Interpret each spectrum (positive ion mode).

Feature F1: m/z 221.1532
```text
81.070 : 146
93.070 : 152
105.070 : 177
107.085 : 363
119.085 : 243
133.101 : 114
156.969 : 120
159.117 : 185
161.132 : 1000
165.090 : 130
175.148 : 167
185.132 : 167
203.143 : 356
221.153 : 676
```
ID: Composition C14H21O2+; not identified further. Retention time: 344 s.
Peak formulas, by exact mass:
221.153: C14H21O2+ precursor
203.143: C14H19O+ loss of H2O
185.132: C14H17+ loss of 2 H2O
175.148: C13H19+ loss of CH2O2
165.090: C10H13O2+ loss of C4H8
161.132: C12H17+ loss of C2H4O2
159.117: C12H15+ loss of C2H6O2
133.101: C10H13+ loss of C4H8O2
119.085: C9H11+ loss of C5H10O2
107.085: C8H11+ loss of C6H10O2
105.070: C8H9+ loss of C6H12O2
93.070: C7H9+ loss of C7H12O2
81.070: C6H9+ loss of C8H12O2

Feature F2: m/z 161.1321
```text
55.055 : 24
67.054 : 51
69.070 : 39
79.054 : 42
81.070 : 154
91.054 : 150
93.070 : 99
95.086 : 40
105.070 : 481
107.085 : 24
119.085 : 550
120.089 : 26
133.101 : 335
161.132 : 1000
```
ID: Composition C12H17+; not identified further. Retention time: 345 s.
Peak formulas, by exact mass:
161.132: C12H17+ precursor
133.101: C10H13+ loss of C2H4
119.085: C9H11+ loss of C3H6
107.085: C8H11+ loss of C4H6
105.070: C8H9+ loss of C4H8
95.086: C7H11+ loss of C5H6
93.070: C7H9+ loss of C5H8
91.054: C7H7+ loss of C5H10
81.070: C6H9+ loss of C6H8
79.054: C6H7+ loss of C6H10
69.070: C5H9+ loss of C7H8
67.054: C5H7+ loss of C7H10
55.055: C4H7+ loss of C8H10

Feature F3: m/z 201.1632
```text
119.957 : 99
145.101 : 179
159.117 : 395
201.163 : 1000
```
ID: Composition C15H21+; not identified further. Retention time: 365 s.
Peak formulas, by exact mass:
201.163: C15H21+ precursor
159.117: C12H15+ loss of C3H6
145.101: C11H13+ loss of C4H8

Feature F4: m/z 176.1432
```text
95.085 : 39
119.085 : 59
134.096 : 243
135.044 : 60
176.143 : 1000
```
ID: Composition C12H18N+; not identified further. Retention time: 375 s.
Peak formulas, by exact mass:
176.143: C12H18N+ precursor
134.096: C9H12N+ loss of C3H6
119.085: C9H11+ loss of C3H7N
95.085: C7H11+ loss of C5H7N

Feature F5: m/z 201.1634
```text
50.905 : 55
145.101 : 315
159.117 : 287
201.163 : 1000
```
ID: Composition C15H21+; not identified further. Retention time: 384 s.
Peak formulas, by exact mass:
201.163: C15H21+ precursor
159.117: C12H15+ loss of C3H6
145.101: C11H13+ loss of C4H8

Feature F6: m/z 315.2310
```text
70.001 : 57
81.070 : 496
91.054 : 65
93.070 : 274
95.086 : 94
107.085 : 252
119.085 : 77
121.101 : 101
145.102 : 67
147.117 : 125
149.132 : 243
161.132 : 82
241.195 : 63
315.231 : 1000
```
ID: C21H31O2+; most likely C21H30O2 as [M+H]+. No structure assigned. Likely class: Steroids and steroid derivatives. Retention time: 388 s.
Peak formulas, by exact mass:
315.231: C21H31O2+ precursor
241.195: C18H25+ loss of C3H6O2
161.132: C12H17+ loss of C9H14O2
149.132: C11H17+ loss of C10H14O2
147.117: C11H15+ loss of C10H16O2
121.101: C9H13+ loss of C12H18O2
119.085: C9H11+ loss of C12H20O2
107.085: C8H11+
95.086: C7H11+
93.070: C7H9+
91.054: C7H7+
81.070: C6H9+
Ranked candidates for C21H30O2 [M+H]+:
25% CC12CCC=CC1=CCC1C2CCC2(C)C(C(=O)CO)CCC12
5% CC12CCC3C4CCCC=C4CCC3C1CCC21CCC(=O)O1
3% CC12CC=CC=C1CCC1C2CCC2(C)C(CC(=O)O)CCC12
3% CC(=O)C1=CC=C2C3CCC4CC(O)CCC4(C)C3CCC12C (in silico)
64% something else

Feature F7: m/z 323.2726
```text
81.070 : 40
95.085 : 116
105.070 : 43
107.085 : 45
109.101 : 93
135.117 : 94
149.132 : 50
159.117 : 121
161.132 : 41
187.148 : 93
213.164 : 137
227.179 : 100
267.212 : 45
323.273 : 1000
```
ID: Composition C24H35+; not identified further. Retention time: 394 s.
Peak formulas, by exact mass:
323.273: C24H35+ precursor
227.179: C17H23+ loss of C7H12
213.164: C16H21+ loss of C8H14
187.148: C14H19+ loss of C10H16
161.132: C12H17+ loss of C12H18
159.117: C12H15+ loss of C12H20
149.132: C11H17+ loss of C13H18
135.117: C10H15+ loss of C14H20
109.101: C8H13+
107.085: C8H11+
105.070: C8H9+
95.085: C7H11+
81.070: C6H9+

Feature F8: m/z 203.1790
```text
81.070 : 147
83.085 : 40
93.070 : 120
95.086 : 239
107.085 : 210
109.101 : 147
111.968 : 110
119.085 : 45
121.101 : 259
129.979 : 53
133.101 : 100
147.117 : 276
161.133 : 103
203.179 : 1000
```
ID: Composition C15H23+; not identified further. Retention time: 404 s.
Peak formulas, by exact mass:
203.179: C15H23+ precursor
161.133: C12H17+ loss of C3H6
147.117: C11H15+ loss of C4H8
133.101: C10H13+ loss of C5H10
121.101: C9H13+ loss of C6H10
119.085: C9H11+ loss of C6H12
109.101: C8H13+ loss of C7H10
107.085: C8H11+ loss of C7H12
95.086: C7H11+ loss of C8H12
93.070: C7H9+ loss of C8H14
83.085: C6H11+ loss of C9H12
81.070: C6H9+ loss of C9H14

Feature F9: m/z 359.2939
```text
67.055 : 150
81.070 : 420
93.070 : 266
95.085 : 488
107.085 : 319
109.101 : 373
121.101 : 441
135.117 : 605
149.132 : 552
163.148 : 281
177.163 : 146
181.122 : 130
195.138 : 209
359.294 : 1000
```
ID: Lithocholic acid, C24H40O3, [M+H-H2O]+, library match (level 2). SMILES CC(CCC(=O)O)C1CCC2C3CCC4CC(O)CCC4(C)C3CCC12C. Compound class: Lipids and lipid-like molecules > Steroids and steroid derivatives. Retention time: 407 s.
Peak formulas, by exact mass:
359.294: C24H39O2+ precursor
195.138: C12H19O2+ loss of C12H20
181.122: C11H17O2+ loss of C13H22
177.163: C13H21+ loss of C11H18O2
163.148: C12H19+ loss of C12H20O2
149.132: C11H17+
135.117: C10H15+
121.101: C9H13+
109.101: C8H13+
107.085: C8H11+
95.085: C7H11+
93.070: C7H9+
81.070: C6H9+
67.055: C5H7+

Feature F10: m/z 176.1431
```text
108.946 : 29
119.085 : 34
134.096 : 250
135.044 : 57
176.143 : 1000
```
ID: Composition C12H18N+; not identified further. Retention time: 414 s.
Peak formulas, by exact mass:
176.143: C12H18N+ precursor
134.096: C9H12N+ loss of C3H6
119.085: C9H11+ loss of C3H7N

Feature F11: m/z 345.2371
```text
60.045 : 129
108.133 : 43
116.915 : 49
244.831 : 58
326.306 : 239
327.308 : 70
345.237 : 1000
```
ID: No annotation. Retention time: 417 s.

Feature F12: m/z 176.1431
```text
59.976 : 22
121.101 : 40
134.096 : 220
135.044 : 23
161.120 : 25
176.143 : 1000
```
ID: Composition C12H18N+; not identified further. Retention time: 437 s.
Peak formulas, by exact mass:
176.143: C12H18N+ precursor
161.120: C11H15N+•
134.096: C9H12N+ loss of C3H6
121.101: C9H13+ loss of C3H5N

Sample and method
Species: Rattus
Mass spectrometer: Q Exactive
Preparation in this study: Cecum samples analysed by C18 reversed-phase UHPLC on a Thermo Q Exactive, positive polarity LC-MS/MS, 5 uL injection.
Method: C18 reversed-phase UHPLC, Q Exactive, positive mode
Material: cecum
Dataset: SEED - Rat Cecum
Keywords: SEED, CMI, rat, cecum
